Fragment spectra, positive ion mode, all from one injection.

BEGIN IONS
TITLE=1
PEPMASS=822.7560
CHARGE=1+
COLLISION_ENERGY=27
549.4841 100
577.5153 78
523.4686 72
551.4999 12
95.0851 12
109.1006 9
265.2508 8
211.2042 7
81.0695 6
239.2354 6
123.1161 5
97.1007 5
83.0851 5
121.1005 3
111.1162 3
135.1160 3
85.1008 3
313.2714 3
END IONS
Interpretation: Ion C51H100NO6+, likely [M+NH4]+ of C51H96O6; structure open. Class: Glycerolipids. RT = 15.1 min.
Fragment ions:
m/z 577.5153 C37H69O4+
m/z 551.4999 C35H67O4+
m/z 549.4841 C35H65O4+
m/z 523.4686 C33H63O4+
m/z 265.2508 C18H33O+
m/z 239.2354 C16H31O+
m/z 211.2042 C14H27O+
m/z 123.1161 C9H15+
m/z 109.1006 C8H13+
m/z 97.1007 C7H13+
m/z 95.0851 C7H11+
m/z 83.0851 C6H11+
m/z 81.0695 C6H9+

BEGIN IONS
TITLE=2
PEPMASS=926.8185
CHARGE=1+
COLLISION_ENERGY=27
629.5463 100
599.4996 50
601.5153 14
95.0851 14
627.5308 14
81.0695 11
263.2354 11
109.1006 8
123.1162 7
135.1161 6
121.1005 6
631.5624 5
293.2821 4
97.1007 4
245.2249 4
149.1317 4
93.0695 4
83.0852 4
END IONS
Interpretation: Ion C59H108NO6+, likely [M+NH4]+ of C59H104O6; structure open. RT = 15.1 min.
Fragment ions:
m/z 631.5624 C41H75O4+
m/z 629.5463 C41H73O4+
m/z 627.5308 C41H71O4+
m/z 601.5153 C39H69O4+
m/z 599.4996 C39H67O4+
m/z 293.2821 C20H37O+
m/z 263.2354 C18H31O+
m/z 245.2249 C18H29+
m/z 149.1317 C11H17+
m/z 135.1161 C10H15+
m/z 123.1162 C9H15+
m/z 121.1005 C9H13+
m/z 109.1006 C8H13+
m/z 97.1007 C7H13+
m/z 95.0851 C7H11+
m/z 81.0695 C6H9+

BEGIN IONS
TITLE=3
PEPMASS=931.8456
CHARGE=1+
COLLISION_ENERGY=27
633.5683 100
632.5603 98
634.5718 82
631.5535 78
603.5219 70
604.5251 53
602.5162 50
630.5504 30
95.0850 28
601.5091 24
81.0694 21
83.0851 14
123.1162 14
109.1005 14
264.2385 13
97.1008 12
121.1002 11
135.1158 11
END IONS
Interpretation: The ion is C58H111N2O6+. This ion alone may not settle the call. RT = 15.1 min.
Fragment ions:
m/z 634.5718 C40H76NO4+
m/z 633.5683 C36H77N2O6+
m/z 632.5603 C40H74NO4+
m/z 631.5535 C36H75N2O6+
m/z 604.5251 C38H70NO4+
m/z 603.5219 C34H71N2O6+
m/z 602.5162 C38H68NO4+
m/z 135.1158 C10H15+
m/z 123.1162 C9H15+
m/z 121.1002 C9H13+
m/z 109.1005 C8H13+
m/z 97.1008 C7H13+
m/z 95.0850 C7H11+
m/z 83.0851 C6H11+
m/z 81.0694 C6H9+

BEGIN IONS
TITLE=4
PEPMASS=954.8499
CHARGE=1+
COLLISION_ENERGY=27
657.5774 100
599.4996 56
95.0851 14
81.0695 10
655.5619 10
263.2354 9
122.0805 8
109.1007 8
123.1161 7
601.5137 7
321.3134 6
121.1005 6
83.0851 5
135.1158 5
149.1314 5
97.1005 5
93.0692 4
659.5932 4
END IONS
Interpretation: Ion C61H112NO6+, likely [M+NH4]+ of C61H108O6; structure open. RT = 15.1 min.
Fragment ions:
m/z 659.5932 C43H79O4+
m/z 657.5774 C43H77O4+
m/z 655.5619 C43H75O4+
m/z 601.5137 C39H69O4+
m/z 599.4996 C39H67O4+
m/z 321.3134 C22H41O+
m/z 263.2354 C18H31O+
m/z 149.1314 C11H17+
m/z 135.1158 C10H15+
m/z 123.1161 C9H15+
m/z 121.1005 C9H13+
m/z 109.1007 C8H13+
m/z 97.1005 C7H13+
m/z 95.0851 C7H11+
m/z 93.0692 C7H9+
m/z 83.0851 C6H11+
m/z 81.0695 C6H9+

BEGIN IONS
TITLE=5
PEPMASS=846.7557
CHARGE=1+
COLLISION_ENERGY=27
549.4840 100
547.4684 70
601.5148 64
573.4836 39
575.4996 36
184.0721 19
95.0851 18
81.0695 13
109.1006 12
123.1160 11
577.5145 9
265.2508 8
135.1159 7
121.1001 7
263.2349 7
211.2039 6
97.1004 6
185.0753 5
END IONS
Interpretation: Ion C53H100NO6+, likely [M+NH4]+ of C53H96O6; structure open. Class: Glycerolipids. RT = 15.1 min.
Fragment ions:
m/z 601.5148 C39H69O4+
m/z 577.5145 C37H69O4+
m/z 575.4996 C37H67O4+
m/z 573.4836 C37H65O4+
m/z 549.4840 C35H65O4+
m/z 547.4684 C35H63O4+
m/z 265.2508 C18H33O+
m/z 263.2349 C18H31O+
m/z 211.2039 C14H27O+
m/z 135.1159 C10H15+
m/z 123.1160 C9H15+
m/z 121.1001 C9H13+
m/z 109.1006 C8H13+
m/z 97.1004 C7H13+
m/z 95.0851 C7H11+
m/z 81.0695 C6H9+

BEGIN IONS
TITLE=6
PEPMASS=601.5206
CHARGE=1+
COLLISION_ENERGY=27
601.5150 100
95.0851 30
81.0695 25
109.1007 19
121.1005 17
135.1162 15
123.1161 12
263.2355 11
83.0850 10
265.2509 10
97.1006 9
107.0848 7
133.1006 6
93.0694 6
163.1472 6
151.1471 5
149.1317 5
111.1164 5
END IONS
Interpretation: Ion C39H69O4+, likely [M+H-H2O]+ of C39H70O5; structure open. RT = 15.1 min.
Fragment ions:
m/z 601.5150 C39H69O4+ precursor
m/z 265.2509 C18H33O+
m/z 263.2355 C18H31O+
m/z 163.1472 C12H19+
m/z 151.1471 C11H19+
m/z 149.1317 C11H17+
m/z 135.1162 C10H15+
m/z 133.1006 C10H13+
m/z 123.1161 C9H15+
m/z 121.1005 C9H13+
m/z 111.1164 C8H15+
m/z 109.1007 C8H13+
m/z 107.0848 C8H11+
m/z 97.1006 C7H13+
m/z 95.0851 C7H11+
m/z 93.0694 C7H9+
m/z 83.0850 C6H11+
m/z 81.0695 C6H9+

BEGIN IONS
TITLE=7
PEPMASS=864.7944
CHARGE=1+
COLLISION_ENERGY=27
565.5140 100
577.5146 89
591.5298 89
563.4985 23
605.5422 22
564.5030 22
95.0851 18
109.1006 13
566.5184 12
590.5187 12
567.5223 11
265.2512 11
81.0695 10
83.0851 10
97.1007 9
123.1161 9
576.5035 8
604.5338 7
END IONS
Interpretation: Ion C54H106NO6+, likely [M+NH4]+ of C54H102O6; structure open. RT = 15.2 min.
Fragment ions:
m/z 605.5422 C39H73O4+
m/z 591.5298 C38H71O4+
m/z 577.5146 C37H69O4+
m/z 565.5140 C36H69O4+
m/z 563.4985 C36H67O4+
m/z 265.2512 C18H33O+
m/z 123.1161 C9H15+
m/z 109.1006 C8H13+
m/z 97.1007 C7H13+
m/z 95.0851 C7H11+
m/z 83.0851 C6H11+
m/z 81.0695 C6H9+

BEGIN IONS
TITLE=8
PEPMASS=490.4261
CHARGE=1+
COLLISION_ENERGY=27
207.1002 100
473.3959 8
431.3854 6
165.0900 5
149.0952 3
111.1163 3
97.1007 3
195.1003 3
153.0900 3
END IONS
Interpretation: alpha-TOCHOPHERYL ACETATE, CC(=O)Oc1c(C)c(C)c2c(c1C)CCC(C)(CCCC(C)CCCC(C)CCCC(C)C)O2 or a close isomer (C31H52O3, [M+NH4]+). Class: Prenol lipids. RT = 15.2 min.
Candidates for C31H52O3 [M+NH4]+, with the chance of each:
alpha-TOCHOPHERYL ACETATE, CC(=O)Oc1c(C)c(C)c2c(c1C)CCC(C)(CCCC(C)CCCC(C)CCCC(C)C)O2: 0.39
CCCCCCCCCCCCCCCCC1(C)CCc2c(C)c(OC(C)=O)c(C)c(C)c2O1: 0.05
CC(=O)Oc1c(C)c(C)c2c(c1C)CCC(C)(CCCCC(C)CCCC(C)CCC(C)C)O2: 0.04
CCC(C)CCCC(C)CCCC(C)CCC1(C)CCc2c(C)c(OC(C)=O)c(C)c(C)c2O1: 0.03
CCC(CCCC(C)CCCC(C)C)CCC1(C)CCc2c(C)c(OC(C)=O)c(C)c(C)c2O1: 0.03
other: 0.46
Fragment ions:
m/z 473.3959 C31H53O3+ (NH3 lost)
m/z 431.3854 C29H51O2+ (C2H5NO lost)
m/z 207.1002 C12H15O3+
m/z 165.0900 C10H13O2+

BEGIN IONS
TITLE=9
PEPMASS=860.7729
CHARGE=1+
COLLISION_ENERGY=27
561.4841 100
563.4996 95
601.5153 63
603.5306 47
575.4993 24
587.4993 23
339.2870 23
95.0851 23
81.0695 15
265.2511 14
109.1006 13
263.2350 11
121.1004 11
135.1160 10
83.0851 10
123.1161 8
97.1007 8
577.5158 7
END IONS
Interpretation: Ion C54H102NO6+, likely [M+NH4]+ of C54H98O6; structure open. RT = 15.2 min.
Fragment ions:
m/z 603.5306 C39H71O4+
m/z 601.5153 C39H69O4+
m/z 587.4993 C38H67O4+
m/z 577.5158 C37H69O4+
m/z 575.4993 C37H67O4+
m/z 563.4996 C36H67O4+
m/z 561.4841 C36H65O4+
m/z 339.2870 C21H39O3+
m/z 265.2511 C18H33O+
m/z 263.2350 C18H31O+
m/z 135.1160 C10H15+
m/z 123.1161 C9H15+
m/z 121.1004 C9H13+
m/z 109.1006 C8H13+
m/z 97.1007 C7H13+
m/z 95.0851 C7H11+
m/z 83.0851 C6H11+
m/z 81.0695 C6H9+

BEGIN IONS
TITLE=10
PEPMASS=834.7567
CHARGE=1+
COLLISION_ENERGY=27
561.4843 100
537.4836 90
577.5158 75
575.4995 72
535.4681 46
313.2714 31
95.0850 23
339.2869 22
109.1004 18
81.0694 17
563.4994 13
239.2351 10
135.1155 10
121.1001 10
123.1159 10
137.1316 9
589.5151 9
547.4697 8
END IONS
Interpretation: Ion C52H100NO6+, likely [M+NH4]+ of C52H96O6; structure open. Class: Glycerolipids. RT = 15.2 min.
Fragment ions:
m/z 589.5151 C38H69O4+
m/z 577.5158 C37H69O4+
m/z 575.4995 C37H67O4+
m/z 563.4994 C36H67O4+
m/z 561.4843 C36H65O4+
m/z 547.4697 C35H63O4+
m/z 537.4836 C34H65O4+
m/z 535.4681 C34H63O4+
m/z 339.2869 C21H39O3+
m/z 313.2714 C19H37O3+
m/z 239.2351 C16H31O+
m/z 137.1316 C10H17+
m/z 135.1155 C10H15+
m/z 123.1159 C9H15+
m/z 121.1001 C9H13+
m/z 109.1004 C8H13+
m/z 95.0850 C7H11+
m/z 81.0694 C6H9+

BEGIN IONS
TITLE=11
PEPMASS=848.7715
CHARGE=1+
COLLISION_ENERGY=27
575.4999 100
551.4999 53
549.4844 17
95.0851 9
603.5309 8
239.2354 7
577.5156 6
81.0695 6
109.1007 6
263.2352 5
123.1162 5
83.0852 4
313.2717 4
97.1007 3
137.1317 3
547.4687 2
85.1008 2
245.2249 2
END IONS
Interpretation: Ion C53H102NO6+, likely [M+NH4]+ of C53H98O6; structure open. RT = 15.2 min.
Fragment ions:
m/z 603.5309 C39H71O4+
m/z 577.5156 C37H69O4+
m/z 575.4999 C37H67O4+
m/z 551.4999 C35H67O4+
m/z 549.4844 C35H65O4+
m/z 263.2352 C18H31O+
m/z 239.2354 C16H31O+
m/z 123.1162 C9H15+
m/z 109.1007 C8H13+
m/z 95.0851 C7H11+
m/z 81.0695 C6H9+

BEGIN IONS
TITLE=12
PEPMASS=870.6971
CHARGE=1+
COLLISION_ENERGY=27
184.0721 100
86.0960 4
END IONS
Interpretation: Ion C50H97NO8P+, likely [M+H]+ of C50H96NO8P; structure open. Class: Glycerophospholipids. RT = 15.2 min.
Fragment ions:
m/z 184.0721 C5H15NO4P+

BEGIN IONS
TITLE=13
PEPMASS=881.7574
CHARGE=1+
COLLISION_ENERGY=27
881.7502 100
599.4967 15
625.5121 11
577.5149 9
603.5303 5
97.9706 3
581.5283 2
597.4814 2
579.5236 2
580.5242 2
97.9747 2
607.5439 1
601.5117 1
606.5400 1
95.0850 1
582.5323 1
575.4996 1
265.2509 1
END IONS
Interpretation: Ion C55H102NaO6+, likely [M+Na]+ of C55H102O6; structure open. Class: Glycerolipids. RT = 15.2 min.
Fragment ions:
m/z 881.7502 C55H102NaO6+ precursor
m/z 625.5121 C39H70NaO4+
m/z 607.5439 C40H72NaO2+
m/z 597.4814 C37H66NaO4+
m/z 579.5236 C35H72NaO4+
m/z 95.0850 C7H11+

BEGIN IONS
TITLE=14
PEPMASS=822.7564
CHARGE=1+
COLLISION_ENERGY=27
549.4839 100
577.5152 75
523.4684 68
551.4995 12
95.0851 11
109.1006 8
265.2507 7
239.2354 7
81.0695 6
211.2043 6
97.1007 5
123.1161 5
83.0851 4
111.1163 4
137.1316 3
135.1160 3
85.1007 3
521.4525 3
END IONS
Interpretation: Ion C51H100NO6+, likely [M+NH4]+ of C51H96O6; structure open. Class: Glycerolipids. RT = 15.2 min.
Fragment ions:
m/z 577.5152 C37H69O4+
m/z 551.4995 C35H67O4+
m/z 549.4839 C35H65O4+
m/z 523.4684 C33H63O4+
m/z 265.2507 C18H33O+
m/z 239.2354 C16H31O+
m/z 211.2043 C14H27O+
m/z 123.1161 C9H15+
m/z 109.1006 C8H13+
m/z 97.1007 C7H13+
m/z 95.0851 C7H11+
m/z 83.0851 C6H11+
m/z 81.0695 C6H9+

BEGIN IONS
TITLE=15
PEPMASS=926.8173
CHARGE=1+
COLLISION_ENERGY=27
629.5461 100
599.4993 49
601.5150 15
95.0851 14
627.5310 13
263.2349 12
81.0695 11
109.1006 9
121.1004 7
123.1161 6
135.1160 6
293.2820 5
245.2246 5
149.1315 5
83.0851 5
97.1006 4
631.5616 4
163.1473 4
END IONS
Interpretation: Ion C59H108NO6+, likely [M+NH4]+ of C59H104O6; structure open. Class: Glycerolipids. RT = 15.2 min.
Fragment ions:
m/z 631.5616 C41H75O4+
m/z 629.5461 C41H73O4+
m/z 627.5310 C41H71O4+
m/z 601.5150 C39H69O4+
m/z 599.4993 C39H67O4+
m/z 293.2820 C20H37O+
m/z 263.2349 C18H31O+
m/z 245.2246 C18H29+
m/z 149.1315 C11H17+
m/z 135.1160 C10H15+
m/z 123.1161 C9H15+
m/z 121.1004 C9H13+
m/z 109.1006 C8H13+
m/z 97.1006 C7H13+
m/z 95.0851 C7H11+
m/z 83.0851 C6H11+
m/z 81.0695 C6H9+

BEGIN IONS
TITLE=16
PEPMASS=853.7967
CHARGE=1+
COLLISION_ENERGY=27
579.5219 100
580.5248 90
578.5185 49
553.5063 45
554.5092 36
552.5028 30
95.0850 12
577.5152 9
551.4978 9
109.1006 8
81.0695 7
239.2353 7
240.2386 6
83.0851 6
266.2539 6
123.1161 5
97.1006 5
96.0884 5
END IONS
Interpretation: The ion is C52H105N2O6+. This ion alone may not settle the call. RT = 15.3 min.
Fragment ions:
m/z 580.5248 C36H70NO4+
m/z 577.5152 C32H69N2O6+
m/z 554.5092 C34H68NO4+
m/z 551.4978 C35H67O4+
m/z 239.2353 C16H31O+
m/z 123.1161 C9H15+
m/z 109.1006 C8H13+
m/z 97.1006 C7H13+
m/z 95.0850 C7H11+
m/z 83.0851 C6H11+
m/z 81.0695 C6H9+

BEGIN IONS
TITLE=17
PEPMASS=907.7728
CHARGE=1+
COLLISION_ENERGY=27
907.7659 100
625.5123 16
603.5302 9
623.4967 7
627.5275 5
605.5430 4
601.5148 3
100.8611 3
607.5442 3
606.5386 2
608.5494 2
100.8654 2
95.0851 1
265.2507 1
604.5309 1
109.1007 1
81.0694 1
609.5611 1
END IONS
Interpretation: Ion C57H104NaO6+, likely [M+Na]+ of C57H104O6; structure open. RT = 15.3 min.
Fragment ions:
m/z 907.7659 C57H104NaO6+ precursor
m/z 623.4967 C39H68NaO4+
m/z 109.1007 C8H13+
m/z 95.0851 C7H11+
m/z 81.0694 C6H9+

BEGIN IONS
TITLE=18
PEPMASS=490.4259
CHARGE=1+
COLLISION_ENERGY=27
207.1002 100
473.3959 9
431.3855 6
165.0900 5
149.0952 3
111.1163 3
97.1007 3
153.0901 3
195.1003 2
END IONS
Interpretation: alpha-TOCHOPHERYL ACETATE, CC(=O)Oc1c(C)c(C)c2c(c1C)CCC(C)(CCCC(C)CCCC(C)CCCC(C)C)O2 or a close isomer (C31H52O3, [M+NH4]+). RT = 15.3 min.
Candidates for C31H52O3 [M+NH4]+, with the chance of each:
alpha-TOCHOPHERYL ACETATE, CC(=O)Oc1c(C)c(C)c2c(c1C)CCC(C)(CCCC(C)CCCC(C)CCCC(C)C)O2: 0.39
CCCCCCCCCCCCCCCCC1(C)CCc2c(C)c(OC(C)=O)c(C)c(C)c2O1: 0.05
CC(=O)Oc1c(C)c(C)c2c(c1C)CCC(C)(CCCCC(C)CCCC(C)CCC(C)C)O2: 0.04
CCC(C)CCCC(C)CCCC(C)CCC1(C)CCc2c(C)c(OC(C)=O)c(C)c(C)c2O1: 0.03
CCC(CCCC(C)CCCC(C)C)CCC1(C)CCc2c(C)c(OC(C)=O)c(C)c(C)c2O1: 0.03
other: 0.46
Fragment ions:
m/z 473.3959 C31H53O3+ (NH3 lost)
m/z 431.3855 C29H51O2+ (C2H5NO lost)
m/z 207.1002 C12H15O3+
m/z 165.0900 C10H13O2+

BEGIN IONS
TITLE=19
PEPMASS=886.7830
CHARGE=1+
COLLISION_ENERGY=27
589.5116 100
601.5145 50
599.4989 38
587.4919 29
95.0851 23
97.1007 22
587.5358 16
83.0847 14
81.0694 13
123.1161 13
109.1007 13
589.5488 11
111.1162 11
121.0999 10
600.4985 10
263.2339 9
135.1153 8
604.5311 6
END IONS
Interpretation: The ion is C56H104NO6+. Class: Glycerolipids. RT = 15.3 min.
Fragment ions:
m/z 604.5311 C38H70NO4+
m/z 601.5145 C39H69O4+
m/z 600.4985 C38H66NO4+
m/z 599.4989 C39H67O4+
m/z 589.5488 C39H73O3+
m/z 589.5116 C38H69O4+
m/z 587.5358 C39H71O3+
m/z 263.2339 C18H31O+
m/z 135.1153 C10H15+
m/z 123.1161 C9H15+
m/z 121.0999 C9H13+
m/z 111.1162 C8H15+
m/z 109.1007 C8H13+
m/z 97.1007 C7H13+
m/z 95.0851 C7H11+
m/z 83.0847 C6H11+
m/z 81.0694 C6H9+

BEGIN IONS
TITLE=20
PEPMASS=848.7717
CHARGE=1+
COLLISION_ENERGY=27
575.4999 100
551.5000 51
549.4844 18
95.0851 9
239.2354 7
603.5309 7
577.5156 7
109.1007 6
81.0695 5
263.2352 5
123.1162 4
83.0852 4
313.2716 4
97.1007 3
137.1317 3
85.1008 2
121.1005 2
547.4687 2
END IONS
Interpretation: Ion C53H102NO6+, likely [M+NH4]+ of C53H98O6; structure open. RT = 15.3 min.
Fragment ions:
m/z 603.5309 C39H71O4+
m/z 577.5156 C37H69O4+
m/z 575.4999 C37H67O4+
m/z 551.5000 C35H67O4+
m/z 549.4844 C35H65O4+
m/z 263.2352 C18H31O+
m/z 239.2354 C16H31O+
m/z 123.1162 C9H15+
m/z 109.1007 C8H13+
m/z 95.0851 C7H11+
m/z 83.0852 C6H11+
m/z 81.0695 C6H9+

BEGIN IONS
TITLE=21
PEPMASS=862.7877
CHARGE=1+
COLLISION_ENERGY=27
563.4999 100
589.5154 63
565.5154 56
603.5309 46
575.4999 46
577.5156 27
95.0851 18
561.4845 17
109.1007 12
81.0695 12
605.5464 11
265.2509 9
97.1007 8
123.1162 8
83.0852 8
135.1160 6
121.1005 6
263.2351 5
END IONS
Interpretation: Ion C54H104NO6+, likely [M+NH4]+ of C54H100O6; structure open. RT = 15.3 min.
Fragment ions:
m/z 605.5464 C39H73O4+
m/z 603.5309 C39H71O4+
m/z 589.5154 C38H69O4+
m/z 577.5156 C37H69O4+
m/z 575.4999 C37H67O4+
m/z 565.5154 C36H69O4+
m/z 563.4999 C36H67O4+
m/z 561.4845 C36H65O4+
m/z 265.2509 C18H33O+
m/z 263.2351 C18H31O+
m/z 135.1160 C10H15+
m/z 123.1162 C9H15+
m/z 121.1005 C9H13+
m/z 109.1007 C8H13+
m/z 97.1007 C7H13+
m/z 95.0851 C7H11+
m/z 83.0852 C6H11+
m/z 81.0695 C6H9+

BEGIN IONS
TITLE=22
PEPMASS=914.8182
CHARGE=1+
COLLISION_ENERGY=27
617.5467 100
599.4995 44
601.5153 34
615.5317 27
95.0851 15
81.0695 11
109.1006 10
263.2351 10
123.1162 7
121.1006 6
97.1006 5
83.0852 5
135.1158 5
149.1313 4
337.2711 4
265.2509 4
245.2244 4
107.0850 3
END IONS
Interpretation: Ion C58H108NO6+, likely [M+NH4]+ of C58H104O6; structure open. Class: Glycerolipids. RT = 15.3 min.
Fragment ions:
m/z 617.5467 C40H73O4+
m/z 615.5317 C40H71O4+
m/z 601.5153 C39H69O4+
m/z 599.4995 C39H67O4+
m/z 337.2711 C21H37O3+
m/z 263.2351 C18H31O+
m/z 149.1313 C11H17+
m/z 135.1158 C10H15+
m/z 123.1162 C9H15+
m/z 121.1006 C9H13+
m/z 109.1006 C8H13+
m/z 97.1006 C7H13+
m/z 95.0851 C7H11+
m/z 83.0852 C6H11+
m/z 81.0695 C6H9+

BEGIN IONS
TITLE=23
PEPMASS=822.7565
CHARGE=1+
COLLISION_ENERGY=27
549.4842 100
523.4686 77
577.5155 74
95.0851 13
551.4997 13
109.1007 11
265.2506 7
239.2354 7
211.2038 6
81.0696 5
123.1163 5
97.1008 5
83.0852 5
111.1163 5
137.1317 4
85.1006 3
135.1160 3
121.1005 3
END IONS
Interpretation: Ion C51H100NO6+, likely [M+NH4]+ of C51H96O6; structure open. Class: Glycerolipids. RT = 15.3 min.
Fragment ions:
m/z 577.5155 C37H69O4+
m/z 551.4997 C35H67O4+
m/z 549.4842 C35H65O4+
m/z 523.4686 C33H63O4+
m/z 265.2506 C18H33O+
m/z 239.2354 C16H31O+
m/z 211.2038 C14H27O+
m/z 123.1163 C9H15+
m/z 111.1163 C8H15+
m/z 109.1007 C8H13+
m/z 97.1008 C7H13+
m/z 95.0851 C7H11+
m/z 83.0852 C6H11+
m/z 81.0696 C6H9+

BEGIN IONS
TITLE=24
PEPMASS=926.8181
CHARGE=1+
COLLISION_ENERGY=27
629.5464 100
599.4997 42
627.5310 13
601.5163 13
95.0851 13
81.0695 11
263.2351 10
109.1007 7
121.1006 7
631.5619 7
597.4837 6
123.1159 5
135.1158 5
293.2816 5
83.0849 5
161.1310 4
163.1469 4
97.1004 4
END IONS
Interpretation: Ion C59H108NO6+, likely [M+NH4]+ of C59H104O6; structure open. Class: Glycerolipids. RT = 15.3 min.
Fragment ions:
m/z 631.5619 C41H75O4+
m/z 629.5464 C41H73O4+
m/z 627.5310 C41H71O4+
m/z 601.5163 C39H69O4+
m/z 599.4997 C39H67O4+
m/z 597.4837 C39H65O4+
m/z 293.2816 C20H37O+
m/z 263.2351 C18H31O+
m/z 163.1469 C12H19+
m/z 161.1310 C12H17+
m/z 135.1158 C10H15+
m/z 123.1159 C9H15+
m/z 121.1006 C9H13+
m/z 109.1007 C8H13+
m/z 95.0851 C7H11+
m/z 83.0849 C6H11+
m/z 81.0695 C6H9+

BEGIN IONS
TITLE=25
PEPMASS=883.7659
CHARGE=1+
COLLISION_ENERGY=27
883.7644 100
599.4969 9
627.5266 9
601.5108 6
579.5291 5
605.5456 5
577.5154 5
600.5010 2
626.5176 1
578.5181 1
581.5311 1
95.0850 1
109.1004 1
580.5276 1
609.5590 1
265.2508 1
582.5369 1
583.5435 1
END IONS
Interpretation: Ion C55H104NaO6+, likely [M+Na]+ of C55H104O6; structure open. RT = 15.3 min.
Fragment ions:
m/z 883.7644 C55H104NaO6+ precursor
m/z 627.5266 C39H72NaO4+
m/z 609.5590 C40H74NaO2+
m/z 599.4969 C37H68NaO4+
m/z 109.1004 C8H13+
m/z 95.0850 C7H11+

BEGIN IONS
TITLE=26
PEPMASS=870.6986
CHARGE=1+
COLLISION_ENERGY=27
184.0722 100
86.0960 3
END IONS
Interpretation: Ion C50H97NO8P+, likely [M+H]+ of C50H96NO8P; structure open. Class: Glycerophospholipids. RT = 15.3 min.
Fragment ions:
m/z 184.0722 C5H15NO4P+

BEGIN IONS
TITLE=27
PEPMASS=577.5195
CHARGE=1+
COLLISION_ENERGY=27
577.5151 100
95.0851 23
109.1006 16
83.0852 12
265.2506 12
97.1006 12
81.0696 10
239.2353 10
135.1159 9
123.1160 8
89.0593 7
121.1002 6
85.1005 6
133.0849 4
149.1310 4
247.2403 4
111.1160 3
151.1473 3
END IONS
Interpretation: Ion C37H69O4+, likely [M+H-H2O]+ of C37H70O5; structure open. Class: Glycerolipids. RT = 15.4 min.
Fragment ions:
m/z 577.5151 C37H69O4+ precursor
m/z 265.2506 C18H33O+
m/z 247.2403 C18H31+
m/z 239.2353 C16H31O+
m/z 151.1473 C11H19+
m/z 149.1310 C11H17+
m/z 135.1159 C10H15+
m/z 123.1160 C9H15+
m/z 121.1002 C9H13+
m/z 111.1160 C8H15+
m/z 109.1006 C8H13+
m/z 97.1006 C7H13+
m/z 95.0851 C7H11+
m/z 85.1005 C6H13+
m/z 83.0852 C6H11+
m/z 81.0696 C6H9+

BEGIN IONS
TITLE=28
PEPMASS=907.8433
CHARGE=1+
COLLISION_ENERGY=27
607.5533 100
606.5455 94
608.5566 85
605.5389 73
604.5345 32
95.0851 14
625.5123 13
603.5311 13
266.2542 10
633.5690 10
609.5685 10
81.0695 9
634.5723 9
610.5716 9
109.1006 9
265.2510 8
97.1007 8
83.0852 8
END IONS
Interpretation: The ion is C56H111N2O6+. This ion alone may not settle the call. RT = 15.4 min.
Fragment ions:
m/z 634.5723 C40H76NO4+
m/z 633.5690 C36H77N2O6+
m/z 625.5123 C36H69N2O6+
m/z 610.5716 C38H76NO4+
m/z 608.5566 C38H74NO4+
m/z 606.5455 C38H72NO4+
m/z 605.5389 C34H73N2O6+
m/z 603.5311 C34H71N2O6+
m/z 265.2510 C18H33O+
m/z 109.1006 C8H13+
m/z 97.1007 C7H13+
m/z 95.0851 C7H11+
m/z 83.0852 C6H11+
m/z 81.0695 C6H9+

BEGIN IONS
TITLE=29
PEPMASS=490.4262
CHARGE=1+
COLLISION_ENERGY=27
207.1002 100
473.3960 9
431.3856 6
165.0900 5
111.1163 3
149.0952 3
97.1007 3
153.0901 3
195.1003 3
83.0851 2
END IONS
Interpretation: alpha-TOCHOPHERYL ACETATE, CC(=O)Oc1c(C)c(C)c2c(c1C)CCC(C)(CCCC(C)CCCC(C)CCCC(C)C)O2 or a close isomer (C31H52O3, [M+NH4]+). RT = 15.4 min.
Candidates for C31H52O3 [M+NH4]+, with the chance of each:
alpha-TOCHOPHERYL ACETATE, CC(=O)Oc1c(C)c(C)c2c(c1C)CCC(C)(CCCC(C)CCCC(C)CCCC(C)C)O2: 0.39
CCCCCCCCCCCCCCCCC1(C)CCc2c(C)c(OC(C)=O)c(C)c(C)c2O1: 0.05
CC(=O)Oc1c(C)c(C)c2c(c1C)CCC(C)(CCCCC(C)CCCC(C)CCC(C)C)O2: 0.04
CCC(C)CCCC(C)CCCC(C)CCC1(C)CCc2c(C)c(OC(C)=O)c(C)c(C)c2O1: 0.03
CCC(CCCC(C)CCCC(C)C)CCC1(C)CCc2c(C)c(OC(C)=O)c(C)c(C)c2O1: 0.03
other: 0.46
Fragment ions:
m/z 473.3960 C31H53O3+ (NH3 lost)
m/z 431.3856 C29H51O2+ (C2H5NO lost)
m/z 207.1002 C12H15O3+
m/z 165.0900 C10H13O2+

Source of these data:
Sample origin: Helicoverpa armigera
MS platform: Thermo Fusion Tribrid Orbitrap
Sample metadata: method: positive mode; medium: artificial diet; time: mid response (12-24 h); material: whole larvae; treatment: artificial diet with rCanPI-7 protease inhibitor; sample source: Mid
Data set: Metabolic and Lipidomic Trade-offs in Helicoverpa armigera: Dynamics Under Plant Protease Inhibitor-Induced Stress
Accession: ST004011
